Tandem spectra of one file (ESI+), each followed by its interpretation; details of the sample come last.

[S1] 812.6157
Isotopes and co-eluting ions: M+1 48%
184.073	1000 [C5H15NO4P+]
812.607	125 [C46H87NO8P+ (precursor)]
185.075	37
631.585	33
Level 3: PC 38:3 | C46H86NO8P | [M+H]+. Sum composition; the individual chains are not resolved. RT = 283 s Energy setting: 20.

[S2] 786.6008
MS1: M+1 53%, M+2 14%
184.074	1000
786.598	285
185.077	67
The ion is C44H85NO8P+. Class: Glycerophospholipids. Confidence 0.99. RT = 283 s Energy setting: 20.

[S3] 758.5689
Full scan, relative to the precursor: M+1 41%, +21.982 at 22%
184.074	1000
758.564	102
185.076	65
Ion C42H81NO8P+, likely [M+H]+ of C42H80NO8P; structure open. Class: Glycerophospholipids. Confidence 0.93. RT = 284 s Energy setting: 20.

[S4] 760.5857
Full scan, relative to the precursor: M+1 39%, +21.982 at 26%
184.073	1000 [C5H15NO4P+]
760.581	184 [C42H83NO8P+ (precursor)]
185.073	75
758.573	34
185.083	32
PC 34:1, C42H82NO8P, [M+H]+; phosphatidylcholine by its class-specific fragments. RT = 281 s Energy setting: 20.

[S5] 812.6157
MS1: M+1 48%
184.073	1000 [C5H15NO4P+]
812.608	118 [C46H87NO8P+ (precursor)]
185.078	88
[M+H]+ of PC 38:3, C46H86NO8P (rule-based lipid annotation). RT = 282 s Energy setting: 20.

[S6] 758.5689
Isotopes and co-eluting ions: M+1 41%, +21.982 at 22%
184.073	1000 [C5H15NO4P+]
758.568	133 [C42H81NO8P+ (precursor)]
185.074	60
Level 3: PC 34:2 | C42H80NO8P | [M+H]+. RT = 284 s Energy setting: 20.

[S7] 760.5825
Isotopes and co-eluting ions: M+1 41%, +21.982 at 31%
184.073	1000 [C5H15NO4P+]
760.572	142
185.074	49
185.085	41
758.551	33
PC 34:1, C42H82NO8P, [M+H]+; phosphatidylcholine by its class-specific fragments. RT = 282 s Energy setting: 20.

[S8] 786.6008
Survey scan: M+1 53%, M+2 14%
184.073	1000 [C5H15NO4P+]
786.600	260 [C44H85NO8P+ (precursor)]
185.077	63
The ion is C44H85NO8P+. Confidence 1.00. RT = 284 s Energy setting: 20.

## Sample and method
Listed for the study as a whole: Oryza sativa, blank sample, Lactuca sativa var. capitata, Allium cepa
Mass spectrometer: Waters Xevo G2 Q-Tof
Sample metadata: organism: Lactuca sativa var. crispa; cultivar: Summer ruge; growth med: soil (promix and vermiculite); tissue: leaf, stem
Dataset: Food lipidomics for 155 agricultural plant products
